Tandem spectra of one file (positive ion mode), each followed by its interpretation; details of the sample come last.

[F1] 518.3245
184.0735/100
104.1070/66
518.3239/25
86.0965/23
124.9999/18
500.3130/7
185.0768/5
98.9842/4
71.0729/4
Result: lysophosphatidylcholine; LPC 18:3; C26H48NO7P; [M+H]+. Retention time: 16.8 min.
Peak formulas, by exact mass: 518.3239 precursor; 500.3130 C26H47NO6P+ loss of H2O; 184.0735 C5H15NO4P+; 124.9999 C2H6O4P+; 104.1070 C5H14NO+; 98.9842 H4O4P+; 86.0965 C5H12N+

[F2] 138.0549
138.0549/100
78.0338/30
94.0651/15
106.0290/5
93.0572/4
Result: Ion formula C7H8NO2+; adduct and structure open. Estimated probability 1.00. Retention time: 1.4 min.
Peak formulas, by exact mass: 138.0549 precursor; 106.0290 C6H4NO+ loss of CH4O; 94.0651 C6H8N+ loss of CO2; 93.0572 C6H7N+•; 78.0338 C5H4N+ loss of C2H4O2

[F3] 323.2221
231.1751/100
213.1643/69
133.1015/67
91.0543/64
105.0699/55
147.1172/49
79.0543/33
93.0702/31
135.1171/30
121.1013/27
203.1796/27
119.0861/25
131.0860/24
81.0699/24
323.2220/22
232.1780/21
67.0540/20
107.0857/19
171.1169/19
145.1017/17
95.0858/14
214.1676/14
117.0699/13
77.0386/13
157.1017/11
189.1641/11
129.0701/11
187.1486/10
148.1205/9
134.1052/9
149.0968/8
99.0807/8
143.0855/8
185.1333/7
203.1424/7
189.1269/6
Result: Ion formula C19H31O4+; adduct and structure open. Estimated probability 1.00. Retention time: 13.6 min.
Peak formulas, by exact mass: 323.2220 precursor; 231.1751 C16H23O+ loss of C3H8O3; 213.1643 C16H21+ loss of C3H10O4; 203.1796 C15H23+ loss of C4H8O4; 203.1424 C14H19O+ loss of C5H12O3; 189.1641 C14H21+ loss of C5H10O4; 189.1269 C13H17O+ loss of C6H14O3; 187.1486 C14H19+ loss of C5H12O4; 171.1169 C13H15+ loss of C6H16O4; 157.1017 C12H13+ loss of C7H18O4; 149.0968 C10H13O+ loss of C9H18O3; 147.1172 C11H15+ loss of C8H16O4; 145.1017 C11H13+ loss of C8H18O4; 143.0855 C11H11+ loss of C8H20O4; 135.1171 C10H15+ loss of C9H16O4; 133.1015 C10H13+ loss of C9H18O4; 131.0860 C10H11+ loss of C9H20O4; 129.0701 C10H9+ loss of C9H22O4; 121.1013 C9H13+; 119.0861 C9H11+; 117.0699 C9H9+; 107.0857 C8H11+; 105.0699 C8H9+; 99.0807 C6H11O+; 95.0858 C7H11+; 93.0702 C7H9+; 91.0543 C7H7+; 81.0699 C6H9+; 79.0543 C6H7+; 77.0386 C6H5+; 67.0540 C5H7+

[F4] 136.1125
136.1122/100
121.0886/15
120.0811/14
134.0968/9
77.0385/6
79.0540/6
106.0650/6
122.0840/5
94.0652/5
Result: Ion formula C9H14N+; adduct and structure open. Estimated probability 1.00. Retention time: 25.7 min.
Peak formulas, by exact mass: 136.1122 precursor; 121.0886 C8H11N+•; 120.0811 C8H10N+ loss of CH4; 106.0650 C7H8N+ loss of C2H6; 94.0652 C6H8N+ loss of C3H6; 79.0540 C6H7+ loss of C3H7N; 77.0385 C6H5+ loss of C3H9N

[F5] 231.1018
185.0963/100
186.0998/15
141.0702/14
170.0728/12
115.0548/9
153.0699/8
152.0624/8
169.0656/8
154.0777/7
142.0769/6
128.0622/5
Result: C14H15O3+; most likely C14H14O3 as [M+H]+. No structure assigned. Estimated probability 1.00. Retention time: 12.3 min.
Peak formulas, by exact mass: 185.0963 C13H13O+ loss of CH2O2; 170.0728 C12H10O+•; 169.0656 C12H9O+ loss of C2H6O2; 153.0699 C12H9+ loss of C2H6O3; 141.0702 C11H9+ loss of C3H6O3; 115.0548 C9H7+ loss of C5H8O3

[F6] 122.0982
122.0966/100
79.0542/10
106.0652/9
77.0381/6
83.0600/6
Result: C8H12N+; most likely C8H11N as [M+H]+. No structure assigned. Estimated probability 0.90. Retention time: 20.4 min.
Peak formulas, by exact mass: 122.0966 precursor; 106.0652 C7H8N+ loss of CH4; 79.0542 C6H7+ loss of C2H5N; 77.0381 C6H5+ loss of C2H7N
Structure candidates for C8H11N [M+H]+, most likely first: 7% 2,3-Xylidine, Cc1cccc(N)c1C; 7% 2,5-Xylidine, Cc1ccc(C)c(N)c1; 4% 2,6-Xylidine, Cc1cccc(C)c1N; 4% 2,4-Dimethylaniline, Cc1ccc(N)c(C)c1; 4% N,N-Dimethylaniline, CN(C)c1ccccc1; 74% not listed

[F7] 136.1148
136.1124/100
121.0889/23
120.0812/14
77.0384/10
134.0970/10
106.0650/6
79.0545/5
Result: Ion formula C9H14N+; adduct and structure open. Estimated probability 0.92. Retention time: 25.9 min.
Peak formulas, by exact mass: 136.1124 precursor; 121.0889 C8H11N+•; 120.0812 C8H10N+ loss of CH4; 106.0650 C7H8N+ loss of C2H6; 79.0545 C6H7+ loss of C3H7N; 77.0384 C6H5+ loss of C3H9N

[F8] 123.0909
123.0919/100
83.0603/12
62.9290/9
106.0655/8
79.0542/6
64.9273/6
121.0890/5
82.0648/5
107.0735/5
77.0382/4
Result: Ion formula C7H11N2+; adduct and structure open. Estimated probability 0.92. Retention time: 21.8 min.
Peak formulas, by exact mass: 107.0735 C7H9N+•; 106.0655 C7H8N+ loss of NH3; 83.0603 C4H7N2+ loss of C3H4; 82.0648 C5H8N+ loss of C2H3N; 79.0542 C6H7+ loss of CH4N2; 77.0382 C6H5+ loss of CH6N2

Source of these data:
Organism: Pseudo-nitzschia multistriata
Acquired on: Bruker Daltonics maXis series
Run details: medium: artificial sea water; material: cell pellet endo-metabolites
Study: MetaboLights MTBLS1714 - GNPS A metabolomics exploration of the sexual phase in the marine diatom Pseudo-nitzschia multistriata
